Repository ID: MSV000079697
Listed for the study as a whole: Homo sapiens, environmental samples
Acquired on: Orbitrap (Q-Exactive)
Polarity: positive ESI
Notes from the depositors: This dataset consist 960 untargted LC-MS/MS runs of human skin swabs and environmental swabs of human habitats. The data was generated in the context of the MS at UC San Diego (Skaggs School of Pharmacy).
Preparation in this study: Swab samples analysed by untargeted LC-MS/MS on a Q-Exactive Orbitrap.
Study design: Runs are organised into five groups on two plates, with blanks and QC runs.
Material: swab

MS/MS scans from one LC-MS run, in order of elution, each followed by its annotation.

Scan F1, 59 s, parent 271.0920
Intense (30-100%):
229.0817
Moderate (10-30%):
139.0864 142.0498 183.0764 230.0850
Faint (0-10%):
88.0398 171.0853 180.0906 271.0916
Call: Peaks explained: 229.0817 C9H13N2O5+, 139.0864 C7H11N2O+. Tentative composition C11H15N2O6+. (p = 0.51)

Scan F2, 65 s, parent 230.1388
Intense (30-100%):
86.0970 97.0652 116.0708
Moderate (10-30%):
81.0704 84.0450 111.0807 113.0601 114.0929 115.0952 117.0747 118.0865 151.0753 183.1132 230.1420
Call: Composition C11H20NO4+; not identified further. (p = 0.95)

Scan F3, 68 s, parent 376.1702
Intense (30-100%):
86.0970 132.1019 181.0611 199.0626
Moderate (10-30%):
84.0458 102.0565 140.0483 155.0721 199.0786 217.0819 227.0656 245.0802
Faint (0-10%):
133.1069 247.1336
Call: C15H26N3O8+; most likely C15H25N3O8 as [M+H]+. No structure assigned. (p = 0.98)

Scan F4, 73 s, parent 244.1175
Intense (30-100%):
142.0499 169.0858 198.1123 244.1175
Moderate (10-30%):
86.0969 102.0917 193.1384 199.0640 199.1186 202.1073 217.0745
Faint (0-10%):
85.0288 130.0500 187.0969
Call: Fragment formulas: 198.1123 C10H16NO3+, 169.0858 C9H13O3+, 142.0499 C6H8NO3+. Composition C11H18NO5+; not identified further. Class: Carboxylic acids and derivatives. (p = 0.94)

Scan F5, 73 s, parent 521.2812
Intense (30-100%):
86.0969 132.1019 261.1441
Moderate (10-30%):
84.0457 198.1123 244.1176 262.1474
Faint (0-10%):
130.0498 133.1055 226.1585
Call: Composition C22H41N4O10+; not identified further. (p = 0.99)

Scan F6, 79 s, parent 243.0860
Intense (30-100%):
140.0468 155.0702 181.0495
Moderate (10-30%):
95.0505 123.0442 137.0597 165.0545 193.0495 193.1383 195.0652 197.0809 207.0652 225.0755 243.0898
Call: Assigned ions: 207.0652 C11H11O4+, 193.0495 C10H9O4+, 181.0495 C9H9O4+, 165.0545 C9H9O3+, 155.0702 C8H11O3+, 123.0442 C7H7O2+. C11H15O6+; most likely C11H14O6 as [M+H]+. No structure assigned. (p = 0.97).
Ranked candidates for C11H14O6 [M+H]+: 2,3-dihydroxy-1-(4-hydroxy-3,5-dimethoxyphenyl)propan-1-one, COc1cc(C(=O)C(O)CO)cc(OC)c1O, p=0.48; methyl 2-hydroxy-2-(4-hydroxy-3,5-dimethoxyphenyl)acetate, COC(=O)C(O)c1cc(OC)c(O)c(OC)c1, p=0.04; none of these, p=0.48

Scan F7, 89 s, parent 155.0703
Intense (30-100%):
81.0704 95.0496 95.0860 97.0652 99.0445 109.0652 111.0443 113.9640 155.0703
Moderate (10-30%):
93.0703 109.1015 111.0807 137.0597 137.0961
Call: Peaks explained: 111.0443 C6H7O2+, 99.0445 C5H7O2+, 97.0652 C6H9O+. Composition C8H11O3+; not identified further. (p = 1.00)

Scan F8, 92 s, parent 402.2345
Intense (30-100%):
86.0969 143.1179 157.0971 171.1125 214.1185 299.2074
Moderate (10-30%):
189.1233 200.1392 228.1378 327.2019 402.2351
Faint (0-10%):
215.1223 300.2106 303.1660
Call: Peaks explained: 299.2074 C14H27N4O3+, 214.1185 C9H16N3O3+, 171.1125 C8H15N2O2+, 157.0971 C7H13N2O2+, 143.1179 C7H15N2O+, 86.0969 C5H12N+. C17H32N5O6+; most likely C17H31N5O6 as [M+H]+. No structure assigned. (p = 0.95)

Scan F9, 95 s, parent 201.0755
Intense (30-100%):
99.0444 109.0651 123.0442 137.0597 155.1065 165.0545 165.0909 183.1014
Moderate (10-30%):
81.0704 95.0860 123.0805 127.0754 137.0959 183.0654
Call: Fragment formulas: 165.0545 C9H9O3+, 137.0597 C8H9O2+, 99.0444 C5H7O2+. C9H13O5+; most likely C9H12O5 as [M+H]+. No structure assigned. (p = 0.95)

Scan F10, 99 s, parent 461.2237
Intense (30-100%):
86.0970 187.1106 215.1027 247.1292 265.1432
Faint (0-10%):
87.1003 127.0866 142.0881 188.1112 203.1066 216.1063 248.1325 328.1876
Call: C19H33N4O9+; most likely C19H32N4O9 as [M+H]+. No structure assigned. (p = 0.94)

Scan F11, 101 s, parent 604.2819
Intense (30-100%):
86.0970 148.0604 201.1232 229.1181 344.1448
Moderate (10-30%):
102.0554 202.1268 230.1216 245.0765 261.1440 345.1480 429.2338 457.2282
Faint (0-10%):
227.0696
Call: Main product ions: 344.1448 C14H22N3O7+, 229.1181 C10H17N2O4+, 201.1232 C9H17N2O3+, 148.0604 C5H10NO4+. C25H42N5O12+; most likely C25H41N5O12 as [M+H]+. No structure assigned. (p = 0.91).
Ranked candidates for C25H41N5O12 [M+H]+: CCC(C)C(N)C(=O)NC(CC(=O)O)C(=O)NC(CC(=O)O)C(=O)NC(C(=O)NC(CCC(=O)O)C(=O)O)C(C)CC (in silico), p=0.07; CCC(C)C(NC(=O)C(CC(=O)O)NC(=O)C(CC(=O)O)NC(=O)C(N)CC(C)C)C(=O)NC(CCC(=O)O)C(=O)O (in silico), p=0.05; none of these, p=0.88

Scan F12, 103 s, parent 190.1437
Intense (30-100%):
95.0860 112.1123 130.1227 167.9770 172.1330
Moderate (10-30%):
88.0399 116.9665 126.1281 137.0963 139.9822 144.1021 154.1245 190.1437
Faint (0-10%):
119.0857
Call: C9H20NO3+; most likely C9H19NO3 as [M+H]+. No structure assigned. (p = 0.99).
Ranked candidates for C9H19NO3 [M+H]+: CCCCCC(O)C(N)CC(=O)O (in silico), p=0.13; none of these, p=0.87

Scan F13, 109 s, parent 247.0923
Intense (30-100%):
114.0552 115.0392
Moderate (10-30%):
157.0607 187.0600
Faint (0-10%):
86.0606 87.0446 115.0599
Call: C9H15N2O6+; most likely C9H14N2O6 as [M+H]+. No structure assigned. (p = 0.75)

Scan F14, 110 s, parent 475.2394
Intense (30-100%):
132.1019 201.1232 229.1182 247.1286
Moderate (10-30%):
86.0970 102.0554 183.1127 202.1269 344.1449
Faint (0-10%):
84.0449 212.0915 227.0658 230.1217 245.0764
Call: C20H35N4O9+; most likely C20H34N4O9 as [M+H]+. No structure assigned. (p = 0.95)

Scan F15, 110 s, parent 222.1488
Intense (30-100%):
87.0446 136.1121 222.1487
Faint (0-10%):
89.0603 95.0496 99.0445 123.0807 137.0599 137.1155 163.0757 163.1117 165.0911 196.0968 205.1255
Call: Composition C13H20NO2+; not identified further. (p = 1.00)

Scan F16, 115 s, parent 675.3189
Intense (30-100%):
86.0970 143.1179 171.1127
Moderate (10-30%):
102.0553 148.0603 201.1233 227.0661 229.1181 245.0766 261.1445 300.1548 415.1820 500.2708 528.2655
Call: Fragment formulas: 245.0766 C9H13N2O6+, 201.1233 C9H17N2O3+, 171.1127 C8H15N2O2+, 148.0603 C5H10NO4+, 143.1179 C7H15N2O+, 86.0970 C5H12N+. C28H47N6O13+; most likely C28H46N6O13 as [M+H]+. No structure assigned. (p = 1.00)

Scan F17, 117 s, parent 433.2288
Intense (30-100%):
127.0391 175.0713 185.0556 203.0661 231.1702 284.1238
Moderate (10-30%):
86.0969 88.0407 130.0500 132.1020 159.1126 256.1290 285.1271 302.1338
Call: C18H33N4O8+; most likely C18H32N4O8 as [M+H]+. No structure assigned. (p = 0.98)

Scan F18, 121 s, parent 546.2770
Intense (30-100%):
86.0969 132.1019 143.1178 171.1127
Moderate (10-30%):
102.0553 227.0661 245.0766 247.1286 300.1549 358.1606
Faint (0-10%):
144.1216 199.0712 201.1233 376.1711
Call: Fragment formulas: 227.0661 C9H11N2O5+, 171.1127 C8H15N2O2+, 143.1178 C7H15N2O+, 132.1019 C6H14NO2+, 102.0553 C4H8NO2+, 86.0969 C5H12N+. C23H40N5O10+; most likely C23H39N5O10 as [M+H]+. No structure assigned. (p = 0.98)

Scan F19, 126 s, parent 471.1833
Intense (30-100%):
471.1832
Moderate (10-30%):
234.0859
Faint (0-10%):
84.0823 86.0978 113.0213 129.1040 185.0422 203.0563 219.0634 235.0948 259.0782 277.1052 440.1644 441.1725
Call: Not annotated.

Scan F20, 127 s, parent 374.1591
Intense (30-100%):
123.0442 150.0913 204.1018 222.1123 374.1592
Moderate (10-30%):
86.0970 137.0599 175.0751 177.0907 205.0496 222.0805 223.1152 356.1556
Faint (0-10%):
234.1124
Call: Fragment formulas: 222.1123 C12H16NO3+, 150.0913 C9H12NO+, 123.0442 C7H7O2+. C20H24NO6+; most likely C20H23NO6 as [M+H]+. No structure assigned. (p = 0.93)

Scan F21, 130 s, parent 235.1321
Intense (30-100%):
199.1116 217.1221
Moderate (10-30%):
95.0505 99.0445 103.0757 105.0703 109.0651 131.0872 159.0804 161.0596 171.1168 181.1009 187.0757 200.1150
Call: C14H19O3+; most likely C14H18O3 as [M+H]+. No structure assigned. (p = 0.95)

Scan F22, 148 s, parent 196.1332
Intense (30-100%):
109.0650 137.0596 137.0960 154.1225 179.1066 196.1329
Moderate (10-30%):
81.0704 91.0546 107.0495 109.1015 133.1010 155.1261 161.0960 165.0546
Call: Peaks explained: 154.1225 C9H16NO+, 137.0960 C9H13O+. Composition C11H18NO2+; not identified further. (p = 0.98)

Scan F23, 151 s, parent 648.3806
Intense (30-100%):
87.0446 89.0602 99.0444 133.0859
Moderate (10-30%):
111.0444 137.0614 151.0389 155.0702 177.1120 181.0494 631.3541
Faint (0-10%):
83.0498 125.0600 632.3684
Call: C28H58NO15+; most likely C28H54O15 as [M+NH4]+. No structure assigned. (p = 0.95).
Ranked candidates for C28H54O15 [M+NH4]+: OCCOCCOCCOCCOCCOCCOC1COC2C(OCCOCCOCCOCCOCCO)COC12 (in silico), p=0.14; none of these, p=0.86

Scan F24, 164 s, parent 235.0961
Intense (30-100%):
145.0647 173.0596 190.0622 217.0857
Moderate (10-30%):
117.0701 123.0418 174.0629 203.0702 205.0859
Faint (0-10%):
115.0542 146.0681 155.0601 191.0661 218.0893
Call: Composition C13H15O4+; not identified further. (p = 1.00)

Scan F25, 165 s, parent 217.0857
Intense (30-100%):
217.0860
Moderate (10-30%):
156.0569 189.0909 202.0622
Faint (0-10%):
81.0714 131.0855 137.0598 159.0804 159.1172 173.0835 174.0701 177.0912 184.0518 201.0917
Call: Fragment formulas: 189.0909 C12H13O2+, 159.0804 C11H11O+, 137.0598 C8H9O2+, 131.0855 C10H11+. Composition C13H13O3+; not identified further. (p = 1.00)

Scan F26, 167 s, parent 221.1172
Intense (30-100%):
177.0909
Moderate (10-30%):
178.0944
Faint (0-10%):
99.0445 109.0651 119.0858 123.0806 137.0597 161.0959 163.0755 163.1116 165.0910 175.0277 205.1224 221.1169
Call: Assigned ions: 177.0909 C11H13O2+, 165.0910 C10H13O2+, 163.0755 C10H11O2+, 99.0445 C5H7O2+. Composition C13H17O3+; not identified further. (p = 1.00)

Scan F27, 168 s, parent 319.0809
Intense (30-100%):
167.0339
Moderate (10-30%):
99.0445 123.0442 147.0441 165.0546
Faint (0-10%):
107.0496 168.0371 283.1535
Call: Fragment formulas: 167.0339 C8H7O4+, 147.0441 C9H7O2+. C16H15O7+; most likely C16H14O7 as [M+H]+. No structure assigned. Class: Flavonoids. (p = 0.99).
Ranked candidates for C16H14O7 [M+H]+: O=Cc1c(O)cc(O)c2c1OC(c1ccc(O)c(O)c1)C(O)C2, p=0.09; O=Cc1c(O)cc2c(c1O)CC(O)C(c1ccc(O)c(O)c1)O2, p=0.08; none of these, p=0.83

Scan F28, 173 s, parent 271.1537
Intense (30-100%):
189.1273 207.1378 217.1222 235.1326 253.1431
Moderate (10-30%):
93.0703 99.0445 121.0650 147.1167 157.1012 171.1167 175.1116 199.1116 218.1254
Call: Composition C14H23O5+; not identified further. (p = 1.00)

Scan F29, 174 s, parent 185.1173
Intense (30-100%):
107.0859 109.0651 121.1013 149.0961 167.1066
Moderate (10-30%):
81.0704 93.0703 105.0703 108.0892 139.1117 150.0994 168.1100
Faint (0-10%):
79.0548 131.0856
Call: Fragment formulas: 167.1066 C10H15O2+, 107.0859 C8H11+. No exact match. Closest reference: Loliolide, CC1(C)CC(O)CC2(C)OC(=O)C=C12 ([M+H]+ 197.1172), shifted by -12.0000 (-C). That gives C10H16O3 ([M+H]+). Treat the relationship as a lead only.

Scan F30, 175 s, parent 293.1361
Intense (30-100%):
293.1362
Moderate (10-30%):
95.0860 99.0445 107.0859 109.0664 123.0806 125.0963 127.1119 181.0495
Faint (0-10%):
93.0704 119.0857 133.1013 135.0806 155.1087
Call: Composition C14H22NaO5+; not identified further. Another ion of the same compound would help confirm this. (p = 0.91)

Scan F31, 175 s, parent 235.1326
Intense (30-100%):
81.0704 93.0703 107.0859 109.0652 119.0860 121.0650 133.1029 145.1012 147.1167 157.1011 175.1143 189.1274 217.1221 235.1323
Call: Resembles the [M+H-H2O]+ spectrum of artemisinin (CC1CCC2C(C)C(=O)OC3OC4(C)CCC1C32OO4, m/z 265.1434); the precursor differs by -CH2O. That gives C14H19O3+. The formula is firmer than the structure. Possibly an in-source product of F28.

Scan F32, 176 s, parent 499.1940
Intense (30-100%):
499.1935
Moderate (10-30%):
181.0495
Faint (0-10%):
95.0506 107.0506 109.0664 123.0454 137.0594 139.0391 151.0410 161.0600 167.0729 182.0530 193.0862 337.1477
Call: C25H32NaO9+; most likely C25H32O9 as [M+Na]+. No structure assigned. Another ion of the same compound would help confirm this. (p = 0.92)

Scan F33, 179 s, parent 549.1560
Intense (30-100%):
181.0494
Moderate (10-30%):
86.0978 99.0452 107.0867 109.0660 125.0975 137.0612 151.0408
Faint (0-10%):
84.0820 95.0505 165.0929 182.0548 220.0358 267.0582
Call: Unassigned.
